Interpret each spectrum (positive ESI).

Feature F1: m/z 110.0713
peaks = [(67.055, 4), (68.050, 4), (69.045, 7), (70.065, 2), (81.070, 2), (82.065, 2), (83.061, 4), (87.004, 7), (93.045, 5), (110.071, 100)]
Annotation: The ion is C5H8N3+. Retention time: 11.7 min.
Peaks:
- 68.050 = C4H6N+ (loss of CH2N2)
- 69.045 = C3H5N2+ (loss of C2H3N)
- 70.065 = C4H8N+ (loss of CN2)
- 83.061 = C4H7N2+ (loss of HCN)
- 93.045 = C5H5N2+ (loss of NH3)
- 110.071 = precursor

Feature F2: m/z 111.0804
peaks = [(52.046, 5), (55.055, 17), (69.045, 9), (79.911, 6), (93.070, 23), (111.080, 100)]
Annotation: The ion is C7H11O+. Retention time: 9.9 min.
Structure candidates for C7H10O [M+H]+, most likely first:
- 4-Methylcyclohex-3-en-1-one, CC1=CCC(=O)CC1, p=11%
- 2-methylcyclohex-2-en-1-one, CC1=CCCCC1=O, p=4%
- not listed, p=85%
Peaks:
- 55.055 = C4H7+ (loss of C3H4O)
- 93.070 = C7H9+ (loss of H2O)
- 111.080 = precursor

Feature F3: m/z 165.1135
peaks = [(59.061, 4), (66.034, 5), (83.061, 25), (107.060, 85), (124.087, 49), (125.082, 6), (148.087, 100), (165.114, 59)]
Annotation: The ion is C8H13N4+. Retention time: 11.8 min.
Peaks:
- 59.061 = C2H7N2+
- 66.034 = C4H4N+ (loss of C4H9N3)
- 83.061 = C4H7N2+ (loss of C4H6N2)
- 107.060 = C6H7N2+ (loss of C2H6N2)
- 124.087 = C6H10N3+ (loss of C2H3N)
- 125.082 = C5H9N4+ (loss of C3H4)
- 148.087 = C8H10N3+ (loss of NH3)
- 165.114 = precursor

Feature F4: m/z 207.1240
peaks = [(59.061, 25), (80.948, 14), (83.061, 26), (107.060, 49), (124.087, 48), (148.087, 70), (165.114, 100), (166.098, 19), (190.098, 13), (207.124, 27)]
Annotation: Likely formula C10H14N4O ([M+H]+, ion C10H15N4O+). Retention time: 11.8 min.
Peaks:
- 59.061 = C2H7N2+
- 83.061 = C4H7N2+
- 107.060 = C6H7N2+
- 124.087 = C6H10N3+ (loss of C4H5NO)
- 148.087 = C8H10N3+ (loss of C2H5NO)
- 165.114 = C8H13N4+ (loss of C2H2O)
- 166.098 = C8H12N3O+ (loss of C2H3N)
- 190.098 = C10H12N3O+ (loss of NH3)
- 207.124 = precursor

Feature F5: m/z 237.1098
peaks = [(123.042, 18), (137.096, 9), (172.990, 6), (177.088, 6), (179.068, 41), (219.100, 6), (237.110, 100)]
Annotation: The ion is C11H18NaO4+. Retention time: 8.4 min.
Peaks:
- 123.042 = C5H8NaO2+
- 137.096 = C9H13O+
- 177.088 = C9H14NaO2+ (loss of C2H4O2)
- 179.068 = C8H12NaO3+ (loss of C3H6O)
- 237.110 = precursor

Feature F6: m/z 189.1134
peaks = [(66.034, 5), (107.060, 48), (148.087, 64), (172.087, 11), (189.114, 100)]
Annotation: The ion is C10H13N4+. Retention time: 11.8 min.
Peaks:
- 66.034 = C4H4N+
- 107.060 = C6H7N2+ (loss of C4H6N2)
- 148.087 = C8H10N3+ (loss of C2H3N)
- 172.087 = C10H10N3+ (loss of NH3)
- 189.114 = precursor

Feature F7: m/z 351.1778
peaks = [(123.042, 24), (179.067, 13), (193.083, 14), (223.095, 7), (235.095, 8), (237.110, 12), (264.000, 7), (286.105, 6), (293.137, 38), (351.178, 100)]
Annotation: Likely formula C17H28O6 ([M+Na]+, ion C17H28NaO6+). Retention time: 8.4 min.
Structure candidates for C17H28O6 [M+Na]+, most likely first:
- CC(=O)OC1C2OC(C)(C)OC2CCC12OC(C)(C)OC2(C)C, p=11%
- CC(C)C=CC1(O)C(C2COC(C)(C)O2)OC2OC(C)(C)OC21, p=5%
- not listed, p=84%
Peaks:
- 123.042 = C5H8NaO2+
- 179.067 = C8H12NaO3+
- 193.083 = C9H14NaO3+
- 223.095 = C10H16NaO4+
- 235.095 = C11H16NaO4+
- 237.110 = C11H18NaO4+
- 293.137 = C14H22NaO5+ (loss of C3H6O)
- 351.178 = precursor

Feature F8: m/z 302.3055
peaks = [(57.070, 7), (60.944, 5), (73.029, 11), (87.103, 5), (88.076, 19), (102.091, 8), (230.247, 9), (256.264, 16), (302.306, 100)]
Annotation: The ion is C18H40NO2+. Retention time: 11.9 min.
Peaks:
- 57.070 = C4H9+
- 73.029 = C3H5O2+
- 230.247 = C14H32NO+ (loss of C4H8O)
- 256.264 = C16H34NO+ (loss of C2H6O)
- 302.306 = precursor

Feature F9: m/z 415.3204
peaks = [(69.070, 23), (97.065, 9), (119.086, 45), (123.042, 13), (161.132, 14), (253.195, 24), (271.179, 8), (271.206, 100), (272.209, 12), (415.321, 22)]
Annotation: Likely formula C27H42O3 ([M+H]+, ion C27H43O3+). Likely class: Prenol lipids. Retention time: 8.5 min.
Structure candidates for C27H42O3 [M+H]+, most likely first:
- Smilagenone, CC1CCC2(OC1)OC1CC3C4CCC5CC(=O)CCC5(C)C4CCC3(C)C1C2C, p=30%
- CC1CCC2(OC1)OC1CC3C4CC5OC56CCCCC6(C)C4CCC3(C)C1C2C, p=5%
- not listed, p=65%
Peaks:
- 69.070 = C5H9+
- 97.065 = C6H9O+
- 119.086 = C9H11+
- 161.132 = C12H17+
- 253.195 = C19H25+
- 271.206 = C19H27O+
- 415.321 = precursor

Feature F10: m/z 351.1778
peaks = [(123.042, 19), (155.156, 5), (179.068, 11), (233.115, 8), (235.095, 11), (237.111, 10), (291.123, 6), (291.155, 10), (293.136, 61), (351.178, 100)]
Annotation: Likely formula C17H28O6 ([M+Na]+, ion C17H28NaO6+). Retention time: 8.9 min.
Structure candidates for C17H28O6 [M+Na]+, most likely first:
- CC(=O)OC1C2OC(C)(C)OC2CCC12OC(C)(C)OC2(C)C, p=12%
- CC(C)C=CC1(O)C(C2COC(C)(C)O2)OC2OC(C)(C)OC21, p=5%
- not listed, p=83%
Peaks:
- 123.042 = C5H8NaO2+
- 179.068 = C8H12NaO3+
- 233.115 = C12H18NaO3+
- 235.095 = C11H16NaO4+
- 237.111 = C11H18NaO4+
- 293.136 = C14H22NaO5+ (loss of C3H6O)
- 351.178 = precursor

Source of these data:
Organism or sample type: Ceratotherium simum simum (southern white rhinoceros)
Mass spectrometer: Q Exactive
Method: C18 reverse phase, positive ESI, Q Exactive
Extract: methanol-water (1:1)
Material: feces
Sex: male
Health: healthy
Dataset: SD Zoo - Rhino fecal samples 2019
Accession: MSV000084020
